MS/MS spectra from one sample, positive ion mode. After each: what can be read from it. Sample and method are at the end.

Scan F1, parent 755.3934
	167.082 [46] [C8H11N2O2+]
	184.108 [73] [C8H14N3O2+]
	195.076 [35]
	212.103 [697] [C9H14N3O3+]
	213.107 [29]
	229.155 [999] [C11H21N2O3+]
	230.158 [52]
	300.119 [21]
	309.158 [23]
	316.150 [32]
	325.187 [23]
	343.198 [41]
	377.218 [24]
	397.135 [24]
	413.203 [29]
	414.162 [23]
	423.223 [32]
	440.250 [340]
	441.254 [42]
	482.224 [28]
	510.219 [20]
	527.246 [21]
Identity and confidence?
Likely formula C33H54N8O12 ([M+H]+, ion C33H55N8O12+). Confidence 0.94. Elutes at 175 s.

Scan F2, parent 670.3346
	129.102 [6]
	229.155 [13] [C11H21N2O3+]
	323.141 [12]
	367.132 [10]
	369.148 [8]
	384.134 [10]
	385.142 [24]
	402.144 [17]
	440.136 [14]
	467.207 [22]
	484.234 [160]
	485.238 [27]
	538.245 [25] [C29H31F3N5O2+]
	540.234 [17]
	553.293 [9]
	565.254 [9]
	566.240 [145]
	567.243 [27]
	568.257 [9]
	583.264 [14] [C30H34F3N6O3+ (loss of C4H9NO)]
	584.250 [26] [C30H33F3N5O4+ (loss of C4H10N2)]
	599.259 [6]
	624.331 [7]
	635.295 [15] [C34H38F3N6O3+ (loss of H2O + NH3)]
	652.325 [38] [C34H41F3N7O3+ (loss of H2O)]
	653.308 [242] [C34H40F3N6O4+ (loss of NH3)]
	654.311 [65]
	670.335 [999] [C34H43F3N7O4+ precursor]
Identity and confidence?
Best formula C34H42F3N7O4 as [M+H]+; not identified further. Elutes at 202 s.

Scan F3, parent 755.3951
	110.071 [45] [C5H8N3+]
	129.102 [143] [C6H13N2O+]
	167.082 [42] [C8H11N2O2+]
	183.149 [341] [C10H19N2O+]
	184.108 [60] [C8H14N3O2+]
	195.076 [42] [C9H11N2O3+]
	201.123 [93] [C9H17N2O3+]
	211.144 [496] [C11H19N2O2+]
	212.103 [740] [C9H14N3O3+]
	212.147 [45]
	213.086 [42] [C9H13N2O4+]
	215.139 [42] [C10H19N2O3+]
	229.155 [112] [C11H21N2O3+]
	230.113 [45] [C9H16N3O4+]
	298.176 [53]
	309.156 [152]
	316.187 [999]
	317.190 [73]
	360.191 [49]
	377.218 [49]
	394.245 [133]
	405.214 [98]
	422.240 [288]
	423.243 [52]
	430.229 [54]
	510.256 [41]
	527.282 [506]
	528.285 [57]
Which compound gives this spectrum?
Likely formula C33H54N8O12 ([M+H]+, ion C33H55N8O12+). Confidence 0.94. Elutes at 166 s.

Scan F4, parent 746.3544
	129.102 [103] [C6H13N2O+]
	147.113 [48] [C6H15N2O2+]
	217.134 [420] [C13H17N2O+]
	218.137 [28]
	226.155 [220] [C11H20N3O2+]
	244.166 [665] [C11H22N3O3+]
	245.128 [49] [C14H17N2O2+]
	245.169 [39]
	259.075 [74]
	292.129 [48]
	328.133 [34]
	356.127 [74]
	391.234 [21]
	411.203 [42]
	439.198 [36]
	475.201 [73]
	488.287 [146]
	489.290 [24]
	503.196 [33]
	682.356 [999]
	683.359 [257]
	746.354 [417] [C35H52N7O9S+ precursor]
Annotation?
Likely formula C35H51N7O9S ([M+H]+, ion C35H52N7O9S+). Likely class: Polypeptides. Confidence 0.96. Elutes at 137 s.
Structure candidates for C35H51N7O9S [M+H]+, most likely first: 20% CS(=O)CCC(NC(=O)C1CCC(=O)N1)C(=O)N1CCCC1C(=O)NC(Cc1ccccc1)C(=O)N1CCCC1C(=O)NC(CCCCN)C(=O)O (in silico); 80% not listed

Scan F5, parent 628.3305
	132.102 [21]
	155.082 [137] [C7H11N2O2+]
	186.124 [99] [C8H16N3O2+]
	187.071 [50] [C7H11N2O4+]
	197.128 [26]
	214.119 [32]
	243.134 [177]
	256.129 [42]
	261.145 [60]
	284.124 [512]
	285.128 [38]
	302.135 [66]
	318.166 [61]
	369.214 [49]
	397.208 [74]
	415.219 [999] [C18H31N4O7+]
	416.222 [114]
What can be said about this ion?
Likely formula C27H45N7O10 ([M+H]+, ion C27H46N7O10+). Confidence 0.98. Elutes at 140 s.
Structure candidates for C27H45N7O10 [M+H]+, most likely first: 8% CCC(C)C(NC(=O)C(CCC(=O)O)NC(=O)CNC(=O)C1CCCN1C(=O)C(NC(=O)C(N)CC(N)=O)C(C)C)C(=O)O (in silico); 3% CC(C)CC(NC(=O)C(CCC(=O)O)NC(=O)CNC(=O)C1CCCN1C(=O)C(NC(=O)C(N)CC(N)=O)C(C)C)C(=O)O (in silico); 89% not listed

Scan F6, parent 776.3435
	118.086 [22]
	120.081 [51] [C8H10N+]
	129.102 [51] [C6H13N2O+]
	133.061 [25]
	136.076 [240] [C8H10NO+]
	159.076 [210] [C6H11N2O3+]
	185.092 [35]
	187.071 [45] [C7H11N2O4+]
	197.128 [147] [C10H17N2O2+]
	203.103 [999] [C8H15N2O4+]
	204.106 [54]
	213.123 [43] [C10H17N2O3+]
	215.139 [23]
	225.124 [219] [C11H17N2O3+]
	229.155 [68] [C11H21N2O3+]
	233.128 [36]
	244.128 [27]
	245.113 [41] [C10H17N2O5+]
	261.123 [55] [C14H17N2O3+]
	263.139 [31]
	294.145 [28]
	340.150 [73]
	365.182 [79]
	366.166 [143]
	383.193 [369]
	384.195 [26]
	411.187 [947]
	412.191 [88]
Annotation?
Likely formula C35H49N7O13 ([M+H]+, ion C35H50N7O13+). Likely class: Polypeptides. Confidence 0.92. Elutes at 166 s.
Structure candidates for C35H49N7O13 [M+H]+, most likely first: 10% CC(C)CC(NC(=O)C1CCC(=O)N1)C(=O)NC(CC(=O)O)C(=O)NC(C)C(=O)NC(Cc1ccc(O)cc1)C(=O)N1CCCC1C(=O)NC(CO)C(=O)O (in silico); 90% not listed

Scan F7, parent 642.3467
	115.087 [91] [C5H11N2O+]
	118.086 [30]
	129.102 [20]
	143.118 [20]
	198.124 [94] [C9H16N3O2+]
	215.139 [21]
	226.119 [999] [C10H16N3O3+]
	227.123 [58]
	229.118 [34]
	258.108 [28]
	327.166 [20]
	338.135 [28]
	355.161 [419]
	356.165 [34]
	357.177 [63]
	358.161 [23]
	373.172 [25]
	375.188 [50] [C15H27N4O7+]
	385.172 [21]
	454.230 [48] [C20H32N5O7+]
	455.213 [153] [C20H31N4O8+]
	472.240 [751] [C20H34N5O8+]
	473.244 [111]
	497.272 [42]
	525.267 [21]
Best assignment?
Likely formula C28H47N7O10 ([M+H]+, ion C28H48N7O10+). Likely class: Polypeptides. Confidence 0.97. Elutes at 149 s.
Structure candidates for C28H47N7O10 [M+H]+, most likely first: 10% CCC(C)C(NC(=O)CN)C(=O)N1CCCC1C(=O)NC(CCC(N)=O)C(=O)NC(CCC(=O)O)C(=O)NC(C(=O)O)C(C)C (in silico); 90% not listed

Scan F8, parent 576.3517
	110.071 [209] [C5H8N3+]
	116.071 [209] [C5H10NO2+]
	120.081 [22]
	129.102 [63] [C6H13N2O+]
	178.134 [54] [C10H16N3+]
	183.149 [337] [C10H19N2O+]
	206.129 [25]
	211.144 [999] [C11H19N2O2+]
	212.148 [60]
	223.155 [526] [C11H19N4O+]
	224.159 [28]
	229.155 [105] [C11H21N2O3+]
	251.150 [966]
	252.154 [49]
	263.139 [31]
	324.228 [25]
	326.208 [401]
	327.211 [44]
	332.109 [24]
	427.230 [26]
	433.293 [37]
	439.292 [40] [C22H39N4O5+]
	461.287 [152] [C23H37N6O4+]
	462.290 [21]
	576.351 [54] [C28H46N7O6+ precursor]
Best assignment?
Likely formula C28H45N7O6 ([M+H]+, ion C28H46N7O6+). Likely class: Polypeptides. Confidence 0.99. Elutes at 160 s.
Structure candidates for C28H45N7O6 [M+H]+, most likely first: 13% CC(C)CC(NC(=O)C1CCCN1C(=O)C(CC(C)C)NC(=O)C(N)Cc1cnc[nH]1)C(=O)N1CCCC1C(=O)O; 4% CCC(C)C(NC(=O)C1CCCN1C(=O)C(NC(=O)C(N)Cc1cnc[nH]1)C(C)CC)C(=O)N1CCCC1C(=O)O (in silico); 3% CCC(C)C(NC(=O)C(N)Cc1cnc[nH]1)C(=O)N1CCCC1C(=O)NC(CC(C)C)C(=O)N1CCCC1C(=O)O (in silico); 80% not listed

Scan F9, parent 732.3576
	120.081 [36]
	129.102 [41] [C6H13N2O+]
	157.097 [60] [C7H13N2O2+]
	166.086 [40] [C9H12NO2+]
	167.082 [31]
	185.092 [133] [C8H13N2O3+]
	203.066 [29]
	213.087 [239]
	229.155 [28]
	230.113 [40] [C9H16N3O4+]
	263.139 [999] [C14H19N2O3+]
	264.143 [64]
	282.109 [84]
	300.119 [526]
	301.123 [45]
	332.161 [115]
	337.187 [29]
	339.130 [29]
	350.171 [290]
	351.166 [64]
	357.140 [60]
	379.162 [38]
	397.172 [32]
	442.230 [202]
	470.225 [86] [C20H32N5O8+]
	544.240 [150] [C26H34N5O8+]
	562.251 [380] [C26H36N5O9+]
	563.254 [65]
What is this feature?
Likely formula C34H49N7O11 ([M+H]+, ion C34H50N7O11+). Confidence 0.97. Elutes at 200 s.

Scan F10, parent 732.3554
	120.081 [27]
	143.118 [31]
	157.097 [61] [C7H13N2O2+]
	166.086 [46] [C9H12NO2+]
	185.092 [122] [C8H13N2O3+]
	213.087 [242] [C9H13N2O4+]
	229.155 [38]
	230.114 [58]
	258.145 [28]
	263.139 [999] [C14H19N2O3+]
	264.143 [64]
	282.108 [96] [C12H16N3O5+]
	300.119 [577]
	301.122 [30]
	332.160 [141]
	350.171 [331]
	351.166 [89]
	357.140 [58]
	397.173 [34]
	424.219 [26]
	442.230 [226]
	443.232 [37]
	452.215 [34]
	470.225 [101] [C20H32N5O8+]
	544.240 [142] [C26H34N5O8+]
	545.243 [31]
	562.251 [417] [C26H36N5O9+]
	563.255 [78]
Best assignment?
Likely formula C34H49N7O11 ([M+H]+, ion C34H50N7O11+). Confidence 0.97. Elutes at 198 s.

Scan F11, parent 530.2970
	116.071 [45] [C5H10NO2+]
	120.081 [193] [C8H10N+]
	127.087 [240] [C6H11N2O+]
	129.102 [113] [C6H13N2O+]
	132.102 [48] [C6H14NO2+]
	155.082 [421] [C7H11N2O2+]
	183.149 [135] [C10H19N2O+]
	199.180 [47] [C11H23N2O+]
	201.123 [46] [C9H17N2O3+]
	211.144 [102] [C11H19N2O2+]
	217.134 [450] [C13H17N2O+]
	229.155 [999] [C11H21N2O3+]
	230.158 [68]
	240.171 [42] [C12H22N3O2+]
	245.129 [278] [C14H17N2O2+]
	263.139 [54] [C14H19N2O3+]
	286.141 [96]
	286.176 [616] [C13H24N3O4+]
	302.150 [157] [C16H20N3O3+]
	322.155 [42] [C19H20N3O2+]
	337.223 [47] [C17H29N4O3+]
	365.218 [59] [C18H29N4O4+]
	383.229 [583] [C18H31N4O5+]
	384.232 [67]
	393.213 [151] [C19H29N4O5+]
	443.227 [50] [C23H31N4O5+ (loss of C4H9NO)]
	512.287 [45] [C27H38N5O5+ (loss of H2O)]
	530.297 [362] [C27H40N5O6+ precursor]
Best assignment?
Likely formula C27H39N5O6 ([M+H]+, ion C27H40N5O6+). Likely class: Polypeptides. Confidence 0.98. Elutes at 184 s.
Structure candidates for C27H39N5O6 [M+H]+, most likely first: 30% CCC(C)C(NC(=O)C1CCCN1C(=O)CNC(=O)C1CCCN1C(=O)C(N)Cc1ccccc1)C(=O)O; 7% CC(C)CC(NC(=O)C1CCCN1C(=O)CNC(=O)C1CCCN1C(=O)C(N)Cc1ccccc1)C(=O)O (in silico); 63% not listed

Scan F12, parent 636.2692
	110.071 [29]
	116.071 [107] [C5H10NO2+]
	120.081 [29]
	167.082 [50] [C8H11N2O2+]
	195.076 [66] [C9H11N2O3+]
	196.060 [180] [C9H10NO4+]
	213.087 [67] [C9H13N2O4+]
	217.134 [999] [C13H17N2O+]
	218.137 [71]
	245.096 [31]
	245.128 [847] [C14H17N2O2+]
	246.132 [70]
	259.075 [253]
	263.139 [113] [C14H19N2O3+]
	277.085 [272]
	296.160 [42] [C14H22N3O4+]
	310.140 [30]
	314.171 [279] [C14H24N3O5+]
	315.175 [60]
	328.132 [50]
	356.127 [105] [C15H22N3O5S+]
	360.192 [271]
	361.195 [28]
	379.132 [51]
	457.209 [39]
	475.201 [85]
	493.211 [39]
	521.206 [64] [C24H33N4O7S+]
Identity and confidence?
Likely formula C29H41N5O9S ([M+H]+, ion C29H42N5O9S+). Likely class: Polypeptides. Confidence 0.97. Elutes at 155 s.
Structure candidates for C29H41N5O9S [M+H]+, most likely first: 14% CS(=O)CCC(NC(=O)C(N)CCC(=O)O)C(=O)N1CCCC1C(=O)NC(Cc1ccccc1)C(=O)N1CCCC1C(=O)O (in silico); 86% not listed

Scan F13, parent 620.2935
	102.055 [24]
	120.081 [66] [C8H10N+]
	129.102 [33]
	166.086 [180] [C9H12NO2+]
	181.097 [25]
	201.123 [60] [C9H17N2O3+]
	209.092 [54] [C10H13N2O3+]
	227.103 [23]
	229.118 [147] [C10H17N2O4+]
	245.077 [35]
	245.113 [20]
	263.139 [999] [C14H19N2O3+]
	264.143 [97]
	342.130 [29]
	358.162 [23]
	374.171 [22]
Best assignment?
The ion is C29H42N5O10+. Confidence 1.00. Elutes at 172 s.

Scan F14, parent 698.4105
	110.071 [33]
	129.102 [60] [C6H13N2O+]
	171.113 [50] [C8H15N2O2+]
	183.149 [232] [C10H19N2O+]
	199.108 [88] [C9H15N2O3+]
	211.144 [327] [C11H19N2O2+]
	215.139 [79] [C10H19N2O3+]
	217.118 [563]
	228.171 [31]
	229.154 [37]
	245.113 [51]
	268.166 [138] [C13H22N3O3+]
	294.181 [238] [C15H24N3O3+]
	300.156 [65]
	312.192 [999]
	313.196 [77]
	318.166 [443]
	319.169 [37]
	353.255 [32]
	365.219 [104]
	381.250 [38]
	383.229 [257]
	454.303 [72]
	482.297 [107]
	486.255 [34]
	510.292 [116] [C24H40N5O7+]
	528.303 [274] [C24H42N5O8+]
	529.306 [55]
What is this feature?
Likely formula C32H55N7O10 ([M+H]+, ion C32H56N7O10+). Likely class: Polypeptides. Confidence 0.99. Elutes at 135 s.

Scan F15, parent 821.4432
	106.940 [25]
	127.087 [47] [C6H11N2O+]
	155.082 [128] [C7H11N2O2+]
	169.134 [623] [C9H17N2O+]
	197.129 [108] [C10H17N2O2+]
	215.139 [999] [C10H19N2O3+]
	216.143 [23]
	229.155 [52] [C11H21N2O3+]
	254.150 [30]
	255.133 [27]
	272.160 [269]
	310.213 [110] [C16H28N3O3+]
	338.135 [283]
	339.239 [79]
	367.233 [125]
	385.244 [116]
	386.247 [27]
	391.198 [72]
	409.208 [611]
	410.211 [56]
	419.193 [33]
	437.203 [844]
	438.205 [70]
	522.291 [41]
	550.287 [118]
	557.270 [30]
	581.365 [137]
	607.307 [76]
Annotation?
Likely formula C38H60N8O12 ([M+H]+, ion C38H61N8O12+). Confidence 0.92. Elutes at 211 s.
Structure candidates for C38H60N8O12 [M+H]+, most likely first: 20% CC(C)CC(NC(=O)C(NC(=O)C1CCCN1C(=O)C(CCC(=O)O)NC(=O)C1CCC(=O)N1)C(C)C)C(=O)NCC(=O)N1CCCC1C(=O)NC(C(=O)O)C(C)C (in silico); 80% not listed

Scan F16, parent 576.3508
	110.071 [205] [C5H8N3+]
	116.071 [195] [C5H10NO2+]
	138.066 [27]
	178.134 [45] [C10H16N3+]
	183.149 [327] [C10H19N2O+]
	206.129 [22]
	211.144 [999] [C11H19N2O2+]
	212.148 [64]
	223.155 [524] [C11H19N4O+]
	224.159 [34]
	229.155 [75] [C11H21N2O3+]
	234.124 [20]
	251.150 [996]
	252.154 [78]
	324.228 [30]
	326.208 [389]
	327.211 [46]
	433.292 [41] [C22H37N6O3+]
	439.292 [38]
	461.287 [152] [C23H37N6O4+]
	462.290 [23]
	576.351 [66] [C28H46N7O6+ precursor]
Best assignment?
Likely formula C28H45N7O6 ([M+H]+, ion C28H46N7O6+). Likely class: Polypeptides. Confidence 1.00. Elutes at 171 s.
Structure candidates for C28H45N7O6 [M+H]+, most likely first: 13% CC(C)CC(NC(=O)C1CCCN1C(=O)C(CC(C)C)NC(=O)C(N)Cc1cnc[nH]1)C(=O)N1CCCC1C(=O)O; 4% CCC(C)C(NC(=O)C1CCCN1C(=O)C(NC(=O)C(N)Cc1cnc[nH]1)C(C)CC)C(=O)N1CCCC1C(=O)O (in silico); 3% CCC(C)C(NC(=O)C(N)Cc1cnc[nH]1)C(=O)N1CCCC1C(=O)NC(CC(C)C)C(=O)N1CCCC1C(=O)O (in silico); 80% not listed

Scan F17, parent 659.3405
	110.071 [36]
	120.081 [166] [C8H10N+]
	129.102 [85] [C6H13N2O+]
	141.102 [139] [C7H13N2O+]
	155.082 [44] [C7H11N2O2+]
	169.097 [171] [C8H13N2O2+]
	183.149 [90] [C10H19N2O+]
	199.108 [156] [C9H15N2O3+]
	211.144 [129] [C11H19N2O2+]
	213.124 [53] [C10H17N2O3+]
	217.134 [95] [C13H17N2O+]
	227.103 [553]
	229.118 [125] [C10H17N2O4+]
	229.155 [73] [C11H21N2O3+]
	245.113 [138]
	245.129 [99] [C14H17N2O2+]
	247.129 [57]
	263.139 [93] [C14H19N2O3+]
	268.166 [54] [C13H22N3O3+]
	316.166 [87] [C17H22N3O3+]
	326.171 [36]
	344.182 [999] [C15H26N3O6+]
	345.185 [73]
	357.214 [43]
	358.197 [45] [C16H28N3O6+]
	374.171 [57] [C19H24N3O5+]
	491.250 [163] [C24H35N4O7+]
	659.335 [82] [C32H47N6O9+ precursor]
Which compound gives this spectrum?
Likely formula C32H46N6O9 ([M+H]+, ion C32H47N6O9+). Likely class: Carboxylic acids and derivatives. Confidence 0.96. Elutes at 194 s.
Structure candidates for C32H46N6O9 [M+H]+, most likely first: 23% CC(N)C(=O)N1CCCC1C(=O)NC(Cc1ccccc1)C(=O)N1CCCC1C(=O)NC(CCC(=O)O)C(=O)NC(C(=O)O)C(C)C (in silico); 77% not listed

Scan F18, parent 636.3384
	110.071 [29]
	116.071 [104] [C5H10NO2+]
	120.081 [88] [C8H10N+]
	129.102 [39]
	133.086 [26]
	136.076 [37]
	211.144 [45] [C11H19N2O2+]
	213.123 [24]
	217.134 [20]
	229.155 [53] [C11H21N2O3+]
	233.129 [730] [C13H17N2O2+]
	233.165 [132] [C14H21N2O+]
	234.132 [53]
	261.123 [999] [C14H17N2O3+]
	261.160 [133] [C15H21N2O2+]
	262.127 [68]
	263.138 [32]
	279.134 [133] [C14H19N2O4+]
	326.207 [22]
	345.112 [28]
	358.213 [40]
	373.108 [21]
	376.187 [168] [C19H26N3O5+]
	379.202 [36]
	408.191 [49] [C23H26N3O4+]
	568.242 [26]
	574.261 [28]
	590.225 [62]
Which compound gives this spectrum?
Likely formula C34H45N5O7 ([M+H]+, ion C34H46N5O7+). Confidence 0.97. Elutes at 206 s.
Structure candidates for C34H45N5O7 [M+H]+, most likely first: 7% CCC(C)C(NC(=O)C(N)Cc1ccccc1)C(=O)N1CCCC1C(=O)NC(Cc1ccc(O)cc1)C(=O)N1CCCC1C(=O)O (in silico); 5% CC(C)CC(NC(=O)C(N)Cc1ccccc1)C(=O)N1CCCC1C(=O)NC(Cc1ccc(O)cc1)C(=O)N1CCCC1C(=O)O (in silico); 88% not listed

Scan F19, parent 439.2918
	116.071 [197] [C5H10NO2+]
	120.081 [41] [C8H10N+]
	129.102 [42] [C6H13N2O+]
	182.081 [38]
	183.149 [424] [C10H19N2O+]
	201.124 [34]
	211.144 [999] [C11H19N2O2+]
	212.148 [55]
	213.087 [38]
	215.139 [67] [C10H19N2O3+]
	217.134 [41] [C13H17N2O+]
	226.155 [33]
	229.155 [391] [C11H21N2O3+]
	230.114 [178] [C9H16N3O4+]
	324.228 [272] [C17H30N3O3+]
	325.232 [30]
	326.207 [171] [C16H28N3O4+]
	327.211 [29]
	337.224 [87] [C17H29N4O3+]
	365.219 [34]
	381.187 [32]
	381.678 [40]
	394.195 [267]
	394.696 [127]
	395.196 [48]
	430.188 [80]
	430.688 [42]
	439.295 [89] [C22H39N4O5+ precursor]
Annotation?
Likely formula C22H38N4O5 ([M+H]+, ion C22H39N4O5+). Likely class: Polypeptides. Confidence 0.94. Elutes at 186 s.
Structure candidates for C22H38N4O5 [M+H]+, most likely first: 7% CCC(C)C(N)C(=O)N1CCCC1C(=O)NC(CC(C)C)C(=O)N1CCCC1C(=O)O (in silico); 6% CC(C)CC(N)C(=O)N1CCCC1C(=O)NC(CC(C)C)C(=O)N1CCCC1C(=O)O (in silico); 4% CCC(C)C(NC(=O)C1CCCN1C(=O)C(N)CC(C)C)C(=O)N1CCCC1C(=O)O (in silico); 83% not listed

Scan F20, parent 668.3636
	129.102 [22]
	167.082 [27]
	184.108 [44] [C8H14N3O2+]
	195.076 [30]
	201.123 [29]
	212.103 [556] [C9H14N3O3+]
	213.107 [26]
	229.155 [999] [C11H21N2O3+]
	230.159 [49]
	245.113 [39]
	292.129 [21]
	326.171 [24]
	343.198 [41]
	377.218 [27]
	423.224 [32]
	440.250 [237]
	441.254 [35]
Identity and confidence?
Likely formula C30H49N7O10 ([M+H]+, ion C30H50N7O10+). Likely class: Peptidomimetics. Confidence 0.99. Elutes at 179 s.

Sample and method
Species: Streptomyces sp.
Instrument: Q Exactive
Sample metadata: medium: ISP-2 agar; material: culture extract; extract: methanol; method: C18 reversed phase, positive mode DDA, Q Exactive; time: 14 days
Dataset: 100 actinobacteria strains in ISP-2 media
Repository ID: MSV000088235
